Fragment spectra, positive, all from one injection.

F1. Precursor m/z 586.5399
strong (>30%): 313.2737 [C19H37O3+] 551.5057 [C35H67O4+] 586.5427 [precursor]
medium (5-30%): 264.2670 [C18H34N+] 569.5180
Annotation?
Level 3: DG 16:0_16:0 | C35H68O5 | [M+NH4]+. Observed at 7.9 min.

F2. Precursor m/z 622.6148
strong (>30%): 604.6022 [C40H78NO2+] 622.6159 [precursor]
medium (5-30%): 264.2688 [C18H34N+] 586.5941 [C40H76NO+]
weak (<5%): 282.2813
Identity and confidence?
Level 3: Cer 18:1;O2/22:0 | C40H79NO3 | [M+H]+. Double-bond positions are not determined. Observed at 7.9 min.

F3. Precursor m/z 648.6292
strong (>30%): 264.2686 [C18H34N+] 630.6224
medium (5-30%): 282.2794 [C18H36NO+] 612.6105 [C42H78NO+] 648.6301 [precursor]
weak (<5%): 252.2689
Annotation?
[M+H]+ of Cer 18:1;O2/24:1, C42H81NO3 (rule-based lipid annotation). Observed at 7.9 min.

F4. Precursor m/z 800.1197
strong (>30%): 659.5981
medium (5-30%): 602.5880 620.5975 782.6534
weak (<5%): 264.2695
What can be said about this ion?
Unassigned. Observed at 7.9 min.

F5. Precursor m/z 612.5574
strong (>30%): 313.2749 [C19H37O3+] 339.2908 [C21H39O3+] 577.5215 [C37H69O4+] 612.5591 [precursor]
medium (5-30%): 595.5323 [C37H71O5+]
Annotation?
Fragments are those of a diacylglycerol. Mass fits DG 16:0_18:1, C37H70O5, as [M+NH4]+. Observed at 7.9 min.

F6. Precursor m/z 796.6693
strong (>30%): 796.6714 [precursor]
medium (5-30%): 264.2701 616.6069 618.6208 [C41H80NO2+] 634.6163 [C41H80NO3+]
weak (<5%): 252.2707 282.2800 370.3688 [C23H48NO2+] 604.6051 [C40H78NO2+]
What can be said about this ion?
Head-group and chain ions give hexosylceramide: HexCer 18:1;O2/23:1, C47H89NO8, [M+H]+. Observed at 8.0 min.

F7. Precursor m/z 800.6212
strong (>30%): 659.6005 [C43H79O4+] 800.6248 [precursor]
medium (5-30%): 782.6532
weak (<5%): 602.5875 [C40H76NO2+] 620.6025
Identity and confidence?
phosphatidylethanolamine; PE 40:2; C45H86NO8P; [M+H]+. Observed at 8.0 min.

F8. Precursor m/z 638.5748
strong (>30%): 339.2904 [C21H39O3+] 603.5376 [C39H71O4+] 638.5742 [precursor]
medium (5-30%): 313.2750 [C19H37O3+] 621.5488
weak (<5%): 265.2531 365.3061 [C23H41O3+]
What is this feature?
Fragments are those of a diacylglycerol. Mass fits DG 18:1_18:1, C39H72O5, as [M+NH4]+. Observed at 8.0 min.

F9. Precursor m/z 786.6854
strong (>30%): 606.6197 624.6311 [C40H82NO3+] 786.6840 [precursor]
weak (<5%): 284.2943 [C18H38NO+] 768.6680
What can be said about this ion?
Level 3: C46H91NO8 | [M+H]+ | HexCer 40:0;O2 or isomer. Observed at 8.1 min.

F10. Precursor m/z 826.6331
strong (>30%): 646.6376 685.6143 [C45H81O4+] 808.6942
medium (5-30%): 264.2673 [C18H34N+] 265.2708 628.6245 [C39H82NO4+] 645.6375
weak (<5%): 627.6292 644.6346 [C43H82NO2+] 664.6526
Best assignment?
Lipid: PE 42:3 (C47H88NO8P, [M+H]+). Observed at 8.1 min.

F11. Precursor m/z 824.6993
strong (>30%): 644.6357 [C43H82NO2+] 806.6907 [C49H92NO7+] 824.6964 [precursor]
medium (5-30%): 264.2680 [C18H34N+] 626.6233 [C43H80NO+] 662.6486
weak (<5%): 278.2847
Identity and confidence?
Lipid HexCer 43:2;O2 (C49H93NO8, [M+H]+); chains and positions are not fixed. Observed at 8.1 min.

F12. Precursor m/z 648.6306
strong (>30%): 264.2689 [C18H34N+] 630.6205 [C42H80NO2+] 648.6311 [precursor]
medium (5-30%): 252.2690 [C17H34N+] 282.2788 [C18H36NO+] 618.6224
weak (<5%): 384.3862
Annotation?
Head-group and chain ions give ceramide: Cer 18:1;O2/24:1, C42H81NO3, [M+H]+. Observed at 8.2 min.

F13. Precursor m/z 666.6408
strong (>30%): 630.6184 [C42H80NO2+] 648.6307 [C42H82NO3+] 666.6332 [precursor]
medium (5-30%): 252.2682 [C17H34N+] 264.2682 [C18H34N+] 342.3108 618.6190 [C41H80NO2+] 631.5588 649.5687
weak (<5%): 282.2789 341.3045 364.2944 365.2967
Which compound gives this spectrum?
Lipid Cer 42:1;O3 (C42H83NO4, [M+H]+); chains and positions are not fixed. Observed at 8.2 min.

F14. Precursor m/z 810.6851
strong (>30%): 630.6202 [C42H80NO2+] 810.6838 [precursor]
medium (5-30%): 264.2684 [C18H34N+] 618.6199 [C41H80NO2+] 632.6370 [C42H82NO2+] 648.6313 [C42H82NO3+]
weak (<5%): 252.2681 [C17H34N+] 282.2798 [C18H36NO+] 384.3849 [C24H50NO2+] 792.6727 [C48H90NO7+] 808.0914
What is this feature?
[M+H]+ of HexCer 18:1;O2/24:1, C48H91NO8 (rule-based lipid annotation). Observed at 8.2 min.

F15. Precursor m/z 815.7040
strong (>30%): 184.0726 [C5H15NO4P+] 815.7028 [precursor]
medium (5-30%): 797.6929 [C47H94N2O5P+] 813.1005
weak (<5%): 86.0970 124.9996 [C2H6O4P+] 184.8558 184.9614 185.1671
Best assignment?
Level 3: SM 42:1;O2 | C47H95N2O6P | [M+H]+. Observed at 8.3 min.

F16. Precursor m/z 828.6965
strong (>30%): 630.6200 [C42H80NO2+] 648.6310 [C42H82NO3+] 810.6838 [C48H92NO8+]
medium (5-30%): 264.2686 [C18H34N+] 618.6213 [C41H80NO2+] 632.6371 [C42H82NO2+] 666.6423 [C42H84NO4+] 828.6948 [precursor]
weak (<5%): 252.2690
Which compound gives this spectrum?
C48H94NO9+; most likely C48H93NO9 as [M+H]+. No structure assigned. Observed at 8.3 min.

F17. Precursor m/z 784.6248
strong (>30%): 784.6254 [precursor]
medium (5-30%): 390.2771 392.2941 393.3364 [C25H45O3+] 395.3535 [C25H47O3+] 643.6050 [C43H79O3+]
weak (<5%): 339.2900 365.3081 516.3488 518.3618 [C27H53NO6P+] 604.6112 766.6523
Which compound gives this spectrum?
C45H87NO7P+; most likely C45H86NO7P as [M+H]+. No structure assigned. Observed at 8.3 min.

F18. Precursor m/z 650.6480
strong (>30%): 264.2689 [C18H34N+] 632.6353 [C42H82NO2+] 650.6458 [precursor]
medium (5-30%): 282.2781 [C18H36NO+] 614.6236 [C42H80NO+]
weak (<5%): 252.2685 [C17H34N+]
Annotation?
Head-group and chain ions give ceramide: Cer 18:1;O2/24:0, C42H83NO3, [M+H]+. Observed at 8.4 min.

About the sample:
Organism or sample type: Mus musculus
This injection: strain: C57BL/6; material: dorsal root ganglia; time: 16 weeks of age; treatment: high-fat diet plus streptozotocin
Project: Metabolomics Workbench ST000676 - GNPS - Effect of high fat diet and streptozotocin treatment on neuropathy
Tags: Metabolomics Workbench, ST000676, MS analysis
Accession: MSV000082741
